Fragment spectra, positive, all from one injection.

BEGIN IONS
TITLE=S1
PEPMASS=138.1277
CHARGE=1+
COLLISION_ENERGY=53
53.039 5 C4H5+ (C5H11N lost)
79.054 12 C6H7+ (C3H9N lost)
82.065 5 C5H8N+ (C4H8 lost)
87.907 5
88.089 5
92.000 7
92.005 11
93.070 7 C7H9+ (C2H7N lost)
94.065 7 C6H8N+ (C3H8 lost)
96.081 8 C6H10N+ (C3H6 lost)
103.055 7
105.070 7
121.065 7
121.101 32 C9H13+ (NH3 lost)
138.128 100 precursor
END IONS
Ion formula C9H16N+; adduct and structure open. RT = 5.0 min

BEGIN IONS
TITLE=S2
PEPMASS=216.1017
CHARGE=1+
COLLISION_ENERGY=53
53.039 5 C4H5+
91.054 28 C7H7+
91.999 5
92.005 9
93.070 17 C7H9+
95.049 37 C6H7O+
96.044 36 C5H6NO+
103.054 33 C8H7+
105.045 12
121.065 100 C8H9O+ (C5H5NO lost)
216.102 26 precursor
END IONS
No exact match. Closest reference: FA 8:2;O amide of tyramine ([M+H-H2O]+ 258.1489), shifted by -42.0470 (-C3H6). That gives C13H14NO2+. The scaffold is a hypothesis. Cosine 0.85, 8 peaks. RT = 6.3 min

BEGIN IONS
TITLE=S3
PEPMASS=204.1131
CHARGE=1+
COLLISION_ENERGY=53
67.042 4
68.050 32 C4H6N+
82.065 21 C5H8N+
83.061 5 C4H7N2+
92.004 12
94.065 17 C6H8N+
95.061 100 C5H7N2+
162.102 19 C9H12N3+ (C2H2O lost)
176.118 85 C10H14N3+ (CO lost)
204.114 21 precursor
END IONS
Ion C11H14N3O+, likely [M+H]+ of C11H13N3O; structure open. RT = 5.5 min

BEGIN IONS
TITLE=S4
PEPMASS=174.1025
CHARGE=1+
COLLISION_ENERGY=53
68.050 19 C4H6N+
80.050 23 C5H6N+ (C5H6N2 lost)
81.045 7 C4H5N2+ (C6H7N lost)
95.060 64 C5H7N2+ (C5H5N lost)
118.065 3 C8H8N+ (C2H4N2 lost)
130.065 5 C9H8N+ (CH4N2 lost)
132.068 3
144.081 3
147.092 4 C9H11N2+ (HCN lost)
174.103 100 precursor
END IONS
Ion C10H12N3+, likely [M+H]+ of C10H11N3; structure open. RT = 4.6 min

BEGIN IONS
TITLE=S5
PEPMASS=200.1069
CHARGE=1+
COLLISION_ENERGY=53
79.054 25 C6H7+
92.002 4
95.049 17 C6H7O+
103.054 18 C8H7+ (C5H7NO lost)
105.045 5
105.070 100 C8H9+ (C5H5NO lost)
200.107 38 precursor
END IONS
Ion formula C13H14NO+; adduct and structure open. RT = 4.7 min

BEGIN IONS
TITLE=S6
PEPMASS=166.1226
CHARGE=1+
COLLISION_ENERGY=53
68.050 8 C4H6N+ (C6H10O lost)
82.021 6
96.045 65 C5H6NO+ (C5H10 lost)
103.054 25 C8H7+ (C2H9NO lost)
120.081 68 C8H10N+ (C2H6O lost)
137.084 7 C8H11NO+•
166.123 100 precursor
END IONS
Ion formula C10H16NO+; adduct and structure open. RT = 4.5 min

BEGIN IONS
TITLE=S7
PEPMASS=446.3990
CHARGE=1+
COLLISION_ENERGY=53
55.054 6 C4H7+
67.054 8 C5H7+
79.054 7 C6H7+
81.070 5 C6H9+
84.081 3 C5H10N+
91.054 12 C7H7+
92.005 3
93.070 3 C7H9+
94.065 3 C6H8N+
95.049 3 C6H7O+
95.086 5 C7H11+
105.070 5 C8H9+
110.097 3 C7H12N+
131.086 3 C10H11+
222.223 4 C15H28N+
262.217 10 C17H28NO+
428.390 8 C29H50NO+ (H2O lost)
446.400 100 precursor
END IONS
Formula only (level 4): C29H51NO2, [M+H]+. RT = 4.7 min

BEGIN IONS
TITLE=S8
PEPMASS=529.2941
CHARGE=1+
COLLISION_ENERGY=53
79.054 10 C6H7+
91.054 25 C7H7+
93.070 12 C7H9+
105.070 17 C8H9+
119.086 9 C9H11+
126.022 28 C2H8NO3S+
128.062 12 C10H8+•
129.070 11 C10H9+
142.078 11 C11H10+•
155.086 11 C12H11+
165.070 9
179.086 15
209.132 22
333.222 11
351.231 9
494.257 30 C26H40NO6S+ (H2O + NH3 lost)
512.268 100 C26H42NO7S+ (NH3 lost)
529.295 19 precursor
END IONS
Tentative composition C26H45N2O7S+. RT = 6.1 min

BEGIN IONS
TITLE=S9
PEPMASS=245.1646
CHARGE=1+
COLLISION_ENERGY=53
86.097 6 C5H12N+
91.054 5 C7H7+
92.001 5
95.049 4 C6H7O+
104.049 10 C7H6N+
108.044 8 C6H6NO+
115.054 27 C9H7+
116.050 6 C8H6N+
117.057 32 C8H7N+•
118.065 8 C8H8N+
132.045 37 C8H6NO+
132.081 28 C9H10N+
140.049 6
142.066 14 C10H8N+
160.076 86 C10H10NO+ (C5H11N lost)
245.165 100 precursor
END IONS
Ion C15H21N2O+, likely [M+H]+ of C15H20N2O; structure open. RT = 5.4 min.
Possible structures for C15H20N2O [M+H]+ (probability): 8% 2'-(2-methylpropyl)spiro[1H-indole-3,3'-pyrrolidine]-2-one, CC(C)CC1NCCC12C(=O)Nc1ccccc12 (in silico) | 6% 2'-tert-butylspiro[1H-indole-3,3'-pyrrolidine]-2-one, CC(C)(C)C1NCCC12C(=O)Nc1ccccc12 | 86% other

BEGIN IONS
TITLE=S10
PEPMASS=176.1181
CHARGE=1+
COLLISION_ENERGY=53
60.081 5 C3H10N+
68.050 32 C4H6N+
82.065 21 C5H8N+ (C5H6N2 lost)
94.065 23 C6H8N+ (C4H6N2 lost)
95.061 100 C5H7N2+ (C5H7N lost)
104.107 24
176.118 71 precursor
END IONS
Ion C10H14N3+, likely [M+H]+ of C10H13N3; structure open. RT = 4.9 min

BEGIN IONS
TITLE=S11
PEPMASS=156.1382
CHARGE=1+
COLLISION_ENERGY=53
55.054 8 C4H7+
56.050 8 C3H6N+
70.065 4 C4H8N+ (C5H10O lost)
81.070 6 C6H9+ (C3H9NO lost)
92.004 12
98.097 100 C6H12N+ (C3H6O lost)
156.139 21 precursor
END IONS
Ion C9H18NO+, likely [M+H]+ of C9H17NO; structure open. RT = 5.6 min.
Possible structures for C9H17NO [M+H]+ (probability): 5% 1-[(2S)-1-methylpiperidin-2-yl]propan-2-one, CC(=O)CC1CCCCN1C | 5% pinidinone, CC(=O)CC1CCCC(C)N1 | 90% other

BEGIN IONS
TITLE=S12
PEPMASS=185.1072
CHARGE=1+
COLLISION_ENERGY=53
56.050 1
68.050 10
91.054 1
92.005 1
115.054 8 C9H7+ (C3H6N2 lost)
117.057 2
117.070 3 C9H9+ (C3H4N2 lost)
128.062 1
130.065 1 C9H8N+ (C3H5N lost)
141.070 2 C11H9+ (CH4N2 lost)
142.065 4 C10H8N+ (C2H5N lost)
143.073 7 C10H9N+•
144.081 24 C10H10N+ (C2H3N lost)
167.073 7 C12H9N+•
168.081 6 C12H10N+ (NH3 lost)
169.076 7 C11H9N2+ (CH4 lost)
170.084 3 C11H10N2+•
185.108 100 precursor
END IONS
Level 3: C12H12N2 | [M+H]+ | Harmalan or isomer | CC1=NCCc2c1[nH]c1ccccc21. (Alkaloids and derivatives / Harmala alkaloids). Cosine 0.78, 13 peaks. RT = 5.2 min

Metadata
Sample origin: Mus musculus
MS platform: Thermo Q Exactive Orbitrap
Preparation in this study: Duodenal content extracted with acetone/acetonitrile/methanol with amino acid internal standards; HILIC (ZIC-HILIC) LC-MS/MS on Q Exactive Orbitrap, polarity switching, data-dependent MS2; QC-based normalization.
Sample: time: 4 h after injection; material: duodenum intestinal content; treatment: vehicle (saline); sample source: Intestinal content; treatment group: Vehicle
Title: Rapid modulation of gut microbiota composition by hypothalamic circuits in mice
